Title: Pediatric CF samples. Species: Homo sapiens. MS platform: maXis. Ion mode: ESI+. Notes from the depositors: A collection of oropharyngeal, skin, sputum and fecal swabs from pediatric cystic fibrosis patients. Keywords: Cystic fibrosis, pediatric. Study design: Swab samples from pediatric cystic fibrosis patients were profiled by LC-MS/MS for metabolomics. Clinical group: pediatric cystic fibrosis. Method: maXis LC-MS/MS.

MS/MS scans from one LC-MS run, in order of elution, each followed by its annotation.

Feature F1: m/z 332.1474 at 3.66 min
1) 149.0589; 100 [C9H9O2+ (piece *CCOC(=O)c1ccccc1)]
2) 105.0332; 84 [C7H5O+ benzoyl]
3) 150.0647; 17
4) 187.0386; 4 [C11H7O3+ loss of C7H15NO2]
5) 149.0936; 4
6) 223.0614; 4
7) 218.0967; 4
8) 239.0527; 4
9) 126.0632; 4
10) 136.0212; 3
11) 252.0036; 3
12) 211.0696; 3
13) 276.1595; 3
14) 215.0864; 3
15) 297.2319; 3
16) 95.0861; 3
17) 83.0920; 3
18) 100.0780; 3
19) 187.1108; 2
20) 235.0987; 2
21) 313.2249; 2
22) 122.0692; 2
23) 141.0708; 2
24) 233.0264; 2
25) 154.0520; 2
26) 149.0088; 2
27) 191.0431; 2
28) 115.0058; 2
Assignment: C18H18O5, seen as [M+NH4]+; assigned to Diethylene glycol dibenzoate, O=C(OCCOCCOC(=O)c1ccccc1)c1ccccc1. Likely class: Benzene and substituted derivatives. (p = 0.93).
Chance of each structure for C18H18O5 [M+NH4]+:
- Diethylene glycol dibenzoate, O=C(OCCOCCOC(=O)c1ccccc1)c1ccccc1 93%
- other 7%

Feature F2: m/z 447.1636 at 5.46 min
1) 149.0597; 100 [C9H9O2+]
2) 149.0237; 47 [C8H5O3+]
3) 105.0339; 25 [C7H5O+]
4) 227.1306; 12
5) 106.0352; 11
6) 229.0745; 10
7) 150.0625; 8
8) 234.0814; 8
9) 193.0818; 7
10) 237.1392; 7
11) 171.1017; 6 [C9H15O3+]
12) 215.0632; 6
13) 327.1452; 6
14) 150.1010; 6
15) 133.0981; 5
16) 261.1021; 5
17) 150.0237; 5
18) 216.0870; 5
19) 287.9528; 4
20) 187.0812; 4
21) 216.0161; 4
22) 111.0837; 4
23) 163.0707; 4
24) 221.0341; 4
25) 233.0348; 4
26) 139.1098; 4
27) 119.0768; 4
28) 127.0435; 4
Assignment: Composition C23H27O9+; not identified further. Another ion of the same compound would help confirm this. (p = 0.92)

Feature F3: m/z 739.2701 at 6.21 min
1) 381.1296; 100 [C20H22NaO6+]
2) 382.1339; 26
3) 737.2557; 12
4) 737.4946; 9
5) 395.1593; 6 [C25H24NaO3+]
6) 226.7867; 4
7) 365.1359; 4
8) 385.1303; 3
9) 424.1788; 3
10) 673.0531; 3
11) 396.1659; 3
12) 245.1500; 3
13) 261.1226; 3
14) 337.0956; 3
15) 450.2585; 3
16) 737.4171; 3
17) 181.0986; 3
18) 113.0572; 3
19) 335.1360; 3
20) 217.0499; 3
21) 335.2125; 3
22) 423.1843; 3
23) 626.3306; 3
24) 243.0979; 3
25) 151.1095; 3
26) 168.0944; 2
27) 534.3370; 2
28) 500.8711; 2
Assignment: Composition C40H44NaO12+; not identified further. (p = 0.95)

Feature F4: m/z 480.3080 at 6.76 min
1) 339.2882; 100 [C21H39O3+ loss of C2H8NO4P]
2) 340.2968; 21
3) 109.1023; 19
4) 271.1072; 11
5) 105.0299; 10
6) 302.9846; 10
7) 245.0757; 10
8) 167.0318; 10
9) 306.1187; 10
10) 379.1299; 10
11) 419.3148; 10
12) 265.1194; 10 [C11H22O5P+]
13) 387.1055; 9
14) 107.0851; 9 [C8H11+]
15) 216.0619; 9 [C5H15NO6P+]
16) 91.0536; 9 [C7H7+]
17) 341.1883; 9
18) 95.0863; 9
19) 265.2533; 9
20) 97.0693; 9
21) 119.0505; 9
22) 217.1480; 8
23) 266.2497; 8
24) 284.1631; 8
25) 178.0857; 8 [C10H12NO2+]
26) 251.1226; 8
27) 331.2840; 8 [C19H39O4+ loss of C4H8NO3P]
28) 380.0888; 8
Assignment: lysophosphatidylethanolamine; LPE 18:1; C23H46NO7P; [M+H]+.

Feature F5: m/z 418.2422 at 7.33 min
1) 141.0180; 100 [C6H5O4+]
2) 123.0074; 61
3) 187.0232; 47 [C7H7O6+]
4) 169.0120; 47 [C7H5O5+]
5) 159.0281; 41 [C6H7O5+]
6) 197.0077; 9 [C8H5O6+]
7) 97.0285; 8 [C5H5O2+]
8) 113.0230; 8 [C5H5O3+]
9) 125.0233; 7 [C6H5O3+]
10) 215.0171; 7 [C8H7O7+]
11) 142.0210; 6
12) 151.0024; 6
13) 124.0127; 5
14) 160.0310; 4
15) 170.0187; 4
16) 85.0287; 3
17) 95.0123; 3
18) 188.0250; 2
19) 243.0847; 2
Assignment: Likely formula C20H32O8 ([M+NH4]+, ion C20H36NO8+). Likely class: Carboxylic acids and derivatives. (p = 0.99)

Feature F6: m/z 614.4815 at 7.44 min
1) 133.0860; 100 [C6H13O3+]
2) 319.2227; 62
3) 89.0603; 45 [C4H9O2+]
4) 177.1107; 42 [C8H17O4+]
5) 597.4579; 26 [C31H65O10+ loss of NH3]
6) 415.2537; 24 [C18H39O10+ loss of C13H29N]
7) 614.4833; 16 [C31H68NO10+ precursor]
8) 598.4610; 13
9) 221.1364; 12
10) 337.1008; 10
11) 134.0876; 9
12) 117.0896; 7
13) 320.2277; 6
14) 239.1479; 6 [C10H23O6+]
15) 111.1168; 6 [C8H15+]
16) 355.2363; 6
17) 113.1304; 6
18) 379.1490; 6
19) 283.1757; 5 [C12H27O7+]
20) 178.1141; 5
21) 149.0586; 4 [C9H9O2+]
22) 131.0689; 4 [C6H11O3+]
23) 265.1656; 4
24) 309.1887; 4 [C14H29O7+]
25) 125.1331; 4
26) 421.3496; 4
27) 127.1449; 4
28) 128.1498; 3
Assignment: Likely formula C31H64O10 ([M+NH4]+, ion C31H68NO10+). Likely class: Organooxygen compounds. (p = 0.98).
Chance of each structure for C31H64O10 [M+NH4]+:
- CCCCCCCCCCCCCOCCOCCOCCOCCOCCOCCOCCOCCOCCO 16%
- CC(C)CCCCCCCCCCOCCOCCOCCOCCOCCOCCOCCOCCOCCO 5%
- other 79%

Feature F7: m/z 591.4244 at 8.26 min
1) 411.3602; 100 [C29H47O+ loss of C6H12O6]
2) 412.3643; 27
3) 589.4247; 12
4) 393.3513; 11 [C29H45+ loss of C6H14O7]
5) 157.0991; 4
6) 413.3659; 4
7) 337.1055; 4
8) 394.3556; 3
9) 429.3690; 3
10) 430.3719; 2
Assignment: Composition C35H59O7+; not identified further. (p = 0.99)

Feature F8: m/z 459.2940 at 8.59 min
1) 199.0227; 100 [C8H7O6+]
2) 127.0380; 72 [C6H7O3+]
3) 171.0307; 27
4) 125.0233; 15 [C6H5O3+]
5) 153.0183; 15 [C7H5O4+]
6) 217.0327; 14 [C8H9O7+]
7) 181.0141; 14
8) 457.3488; 14
9) 109.0297; 11
10) 133.1017; 9 [C10H13+]
11) 200.0292; 9
12) 128.0411; 8
13) 81.0360; 8
14) 185.0076; 6 [C7H5O6+]
15) 157.0151; 6
16) 105.0729; 6
17) 138.9988; 6
18) 201.0267; 6
19) 161.0972; 6
20) 172.1192; 5
21) 172.0350; 5
22) 203.0714; 5
23) 121.0977; 5
24) 195.1379; 5 [C12H19O2+]
25) 150.1303; 5
26) 443.3497; 5
27) 141.0661; 5
28) 218.1939; 5
Assignment: Likely formula C24H42O8 ([M+H]+, ion C24H43O8+). (p = 0.93).
Chance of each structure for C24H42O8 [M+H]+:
- tetrabutyl butane-1,2,3,4-tetracarboxylate, CCCCOC(=O)CC(C(=O)OCCCC)C(CC(=O)OCCCC)C(=O)OCCCC 8%
- tetrakis(2-methylpropyl) butane-1,2,3,4-tetracarboxylate, CC(C)COC(=O)CC(C(=O)OCC(C)C)C(CC(=O)OCC(C)C)C(=O)OCC(C)C 4%
- other 88%

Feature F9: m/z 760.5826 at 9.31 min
1) 184.0730; 100 [C5H15NO4P+]
2) 760.5867; 37 [C42H83NO8P+ precursor]
3) 745.5211; 22
4) 117.0858; 13
5) 411.3579; 11
6) 275.2111; 10
7) 746.5255; 9
8) 445.2309; 9
9) 757.4700; 8
10) 251.1253; 8
11) 214.1786; 8 [C12H24NO2+]
12) 422.3521; 8
13) 758.5948; 7
14) 561.5045; 7
15) 315.2244; 7
16) 420.2986; 7
17) 666.6247; 6
18) 713.4941; 6
19) 707.5693; 6
20) 234.1810; 6
21) 578.5472; 6 [C37H72NO3+ loss of C5H11O5P]
22) 166.1275; 6
23) 98.9822; 6
24) 745.5834; 6
25) 247.2054; 5 [C17H27O+]
26) 397.3728; 5
27) 573.3299; 5
28) 521.8598; 5
Assignment: PC 34:1, C42H82NO8P, [M+H]+; phosphatidylcholine by its class-specific fragments.

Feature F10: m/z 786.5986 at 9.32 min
1) 184.0723; 100 [C5H15NO4P+]
2) 786.6069; 9 [C44H85NO8P+ precursor]
3) 379.3498; 6
4) 133.0860; 6
5) 149.1290; 5
6) 177.1150; 4
7) 445.2280; 4
8) 227.1246; 4
9) 597.4495; 4
10) 784.5543; 4
11) 462.3163; 4
12) 784.5879; 3
13) 465.2034; 3
14) 684.1199; 3
15) 229.1565; 3
16) 188.1007; 3
17) 342.9954; 3
18) 262.2596; 3
19) 217.1345; 3
20) 327.7386; 3
21) 242.1734; 3
22) 247.2132; 3
23) 417.3524; 3
24) 255.1664; 3
25) 507.3320; 3
26) 560.4841; 3
27) 597.5358; 3
28) 418.3719; 3
Assignment: Lipid: PC 36:2 (C44H84NO8P, [M+H]+).

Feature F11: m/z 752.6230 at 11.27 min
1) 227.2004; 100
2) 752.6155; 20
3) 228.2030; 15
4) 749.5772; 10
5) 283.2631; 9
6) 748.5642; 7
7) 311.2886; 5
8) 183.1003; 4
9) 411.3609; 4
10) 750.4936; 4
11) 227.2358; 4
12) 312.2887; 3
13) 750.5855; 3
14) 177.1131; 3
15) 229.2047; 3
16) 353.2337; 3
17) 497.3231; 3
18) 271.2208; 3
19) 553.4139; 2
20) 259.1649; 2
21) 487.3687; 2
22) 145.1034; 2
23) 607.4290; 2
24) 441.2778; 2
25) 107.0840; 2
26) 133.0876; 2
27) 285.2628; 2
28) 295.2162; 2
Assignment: No annotation.

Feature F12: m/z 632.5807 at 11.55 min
1) 283.2623; 100 [C18H35O2+]
2) 317.1714; 54
3) 284.2617; 18
4) 318.1715; 10
5) 630.4775; 9
6) 629.4719; 8
7) 345.1985; 8
8) 629.4275; 8
9) 629.7612; 7
10) 307.2659; 6
11) 629.0883; 5
12) 285.2690; 5
13) 226.9503; 4
14) 630.0927; 3
15) 630.4271; 3
16) 323.2604; 2
17) 319.1798; 2
18) 90.9772; 2
19) 149.1301; 2
20) 233.1747; 2
Assignment: Likely formula C37H74O6 ([M+NH4]+, ion C37H78NO6+). Likely class: Fatty Acyls. (p = 0.94).
Chance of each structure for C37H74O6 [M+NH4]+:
- CCCCCCCCCCCCCCCC(=O)OCCOCCOCCOCCOCCCCCCCCCCCCC 50%
- other 50%

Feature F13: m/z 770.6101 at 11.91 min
1) 262.2513; 100 [C18H32N+]
2) 572.5333; 37
3) 263.2555; 29
4) 590.5488; 18 [C38H72NO3+ loss of C6H12O6]
5) 591.5546; 14
6) 280.2590; 13
7) 245.2239; 12
8) 768.6013; 11
9) 770.6093; 10 [C44H84NO9+ precursor]
10) 560.5437; 10
11) 767.5906; 10
12) 767.5163; 9
13) 573.5488; 8
14) 574.5457; 8
15) 745.5200; 8
16) 744.8525; 8
17) 752.5922; 7
18) 704.5986; 7 [C40H82NO8+ loss of C4H2O]
19) 705.6339; 7
20) 753.6121; 7
21) 233.2235; 6
22) 705.5923; 6
23) 768.5410; 6
24) 573.4886; 6
25) 301.1775; 6 [C19H25O3+]
26) 227.1584; 5
27) 575.5449; 5
28) 234.2246; 5
Assignment: Lipid HexCer 38:2;O3 (C44H83NO9, [M+H]+); chains and positions are not fixed. (p = 0.94)

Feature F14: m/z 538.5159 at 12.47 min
1) 264.2679; 100 [C18H34N+]
2) 265.2706; 23
3) 282.2788; 12 [C18H36NO+]
4) 266.2699; 6
5) 252.2706; 5
6) 283.2859; 4
7) 252.2390; 4
8) 431.3257; 4
9) 372.1671; 3
10) 337.1075; 3
11) 259.0024; 3
12) 536.4351; 3
13) 136.1191; 3
14) 256.1434; 3
15) 253.2641; 3
16) 250.2431; 3
17) 268.2567; 2
18) 261.1035; 2
19) 236.2425; 2
20) 251.1786; 2
Assignment: Head-group and chain ions give ceramide: Cer 18:1;O2/16:0, C34H67NO3, [M+H]+.
